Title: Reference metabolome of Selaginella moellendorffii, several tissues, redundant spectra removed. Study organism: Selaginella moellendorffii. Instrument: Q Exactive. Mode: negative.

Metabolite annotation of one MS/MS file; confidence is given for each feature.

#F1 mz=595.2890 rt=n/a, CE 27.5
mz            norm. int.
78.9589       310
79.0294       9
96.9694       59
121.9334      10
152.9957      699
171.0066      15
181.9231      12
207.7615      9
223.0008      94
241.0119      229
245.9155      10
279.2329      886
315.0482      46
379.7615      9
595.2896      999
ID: Level 3: LPI 18:2 | C27H49O12P | [M-H]-.
Peaks:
  595.2896 precursor
  315.0482 C9H16O10P-
  279.2329 C18H31O2-
  241.0119 C6H10O8P-
  223.0008 C6H8O7P-
  152.9957 C3H6O5P-
  96.9694 H2O4P-
  78.9589 O3P-

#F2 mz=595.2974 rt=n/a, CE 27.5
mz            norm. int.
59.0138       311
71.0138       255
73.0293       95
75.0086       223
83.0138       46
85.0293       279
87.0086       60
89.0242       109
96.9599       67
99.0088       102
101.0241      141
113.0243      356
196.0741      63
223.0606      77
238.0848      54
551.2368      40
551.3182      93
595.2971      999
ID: The ion is C27H47O14-. (p = 0.99).
Peaks:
  595.2971 precursor
  551.2368 C24H39O14- (loss of C3H8)
  238.0848 C12H14O5-•
  196.0741 C10H12O4-•
  113.0243 C5H5O3-
  101.0241 C4H5O3-
  99.0088 C4H3O3-
  89.0242 C3H5O3-
  87.0086 C3H3O3-
  85.0293 C4H5O2-
  83.0138 C4H3O2-
  75.0086 C2H3O3-
  73.0293 C3H5O2-
  71.0138 C3H3O2-
  59.0138 C2H3O2-

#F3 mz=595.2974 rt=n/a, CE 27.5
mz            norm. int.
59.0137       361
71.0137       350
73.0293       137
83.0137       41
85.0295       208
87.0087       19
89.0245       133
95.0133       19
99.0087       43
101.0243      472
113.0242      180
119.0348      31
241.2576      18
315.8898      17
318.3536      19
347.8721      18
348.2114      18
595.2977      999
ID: The ion is C27H47O14-. (p = 0.99).
Peaks:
  595.2977 precursor
  119.0348 C4H7O4-
  113.0242 C5H5O3-
  101.0243 C4H5O3-
  99.0087 C4H3O3-
  95.0133 C5H3O2-
  89.0245 C3H5O3-
  87.0087 C3H3O3-
  85.0295 C4H5O2-
  83.0137 C4H3O2-
  73.0293 C3H5O2-
  71.0137 C3H3O2-
  59.0137 C2H3O2-

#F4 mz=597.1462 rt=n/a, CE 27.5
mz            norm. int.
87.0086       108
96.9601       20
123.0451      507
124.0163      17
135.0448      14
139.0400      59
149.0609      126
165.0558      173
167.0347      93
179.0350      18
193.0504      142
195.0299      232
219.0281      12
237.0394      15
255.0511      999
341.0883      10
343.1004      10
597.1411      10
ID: The ion is C26H29O16-. (p = 0.94).
Peaks:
  597.1411 precursor
  255.0511 C11H11O7-
  195.0299 C9H7O5-
  193.0504 C10H9O4-
  167.0347 C8H7O4-
  165.0558 C9H9O3-
  149.0609 C9H9O2-
  139.0400 C7H7O3-
  123.0451 C7H7O2-
  87.0086 C3H3O3-

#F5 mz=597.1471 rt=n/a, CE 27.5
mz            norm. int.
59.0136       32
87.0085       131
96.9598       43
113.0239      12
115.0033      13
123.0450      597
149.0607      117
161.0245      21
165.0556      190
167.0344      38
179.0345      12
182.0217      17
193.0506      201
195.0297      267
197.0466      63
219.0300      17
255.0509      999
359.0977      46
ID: The ion is C26H29O16-. (p = 0.94).
Peaks:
  359.0977 C15H19O10-
  255.0509 C11H11O7-
  197.0466 C9H9O5-
  195.0297 C9H7O5-
  193.0506 C10H9O4-
  165.0556 C9H9O3-
  149.0607 C9H9O2-
  123.0450 C7H7O2-
  87.0085 C3H3O3-

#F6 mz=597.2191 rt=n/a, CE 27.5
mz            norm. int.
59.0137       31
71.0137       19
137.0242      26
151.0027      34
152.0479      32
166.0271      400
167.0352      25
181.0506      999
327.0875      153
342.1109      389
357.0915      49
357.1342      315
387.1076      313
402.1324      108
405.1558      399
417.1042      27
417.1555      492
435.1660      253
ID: Ion C28H37O14-, likely [M-H]- of C28H38O14; structure open. Likely class: Lignan glycosides. (p = 0.99).
Peaks:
  435.1660 C22H27O9-
  417.1555 C22H25O8-
  405.1558 C21H25O8-
  402.1324 C21H22O8-•
  357.1342 C20H21O6-
  342.1109 C19H18O6-•
  327.0875 C18H15O6-
  181.0506 C9H9O4-
  166.0271 C8H6O4-•

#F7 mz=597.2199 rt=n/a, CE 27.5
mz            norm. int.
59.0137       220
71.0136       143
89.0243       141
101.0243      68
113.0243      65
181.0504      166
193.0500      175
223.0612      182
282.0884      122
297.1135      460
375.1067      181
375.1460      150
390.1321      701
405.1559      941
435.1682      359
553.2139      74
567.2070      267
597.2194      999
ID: Ion C28H37O14-, likely [M-H]- of C28H38O14; structure open. (p = 1.00).
Peaks:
  597.2194 precursor
  435.1682 C22H27O9-
  405.1559 C21H25O8-
  390.1321 C20H22O8-•
  375.1460 C20H23O7-
  297.1135 C18H17O4-
  223.0612 C11H11O5-
  193.0500 C10H9O4-
  181.0504 C9H9O4-
  113.0243 C5H5O3-
  101.0243 C4H5O3-
  89.0243 C3H5O3-
  71.0136 C3H3O2-
  59.0137 C2H3O2-

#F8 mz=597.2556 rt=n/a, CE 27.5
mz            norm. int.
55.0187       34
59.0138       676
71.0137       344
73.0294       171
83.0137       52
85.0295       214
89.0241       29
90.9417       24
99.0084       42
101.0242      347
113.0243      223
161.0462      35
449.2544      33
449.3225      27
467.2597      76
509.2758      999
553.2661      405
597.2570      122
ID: The ion is C29H41O13-. (p = 0.98).
Peaks:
  597.2570 precursor
  553.2661 C28H41O11- (loss of CO2)
  509.2758 C27H41O9- (loss of C2O4)
  113.0243 C5H5O3-
  101.0242 C4H5O3-
  99.0084 C4H3O3-
  85.0295 C4H5O2-
  83.0137 C4H3O2-
  73.0294 C3H5O2-
  71.0137 C3H3O2-
  59.0138 C2H3O2-
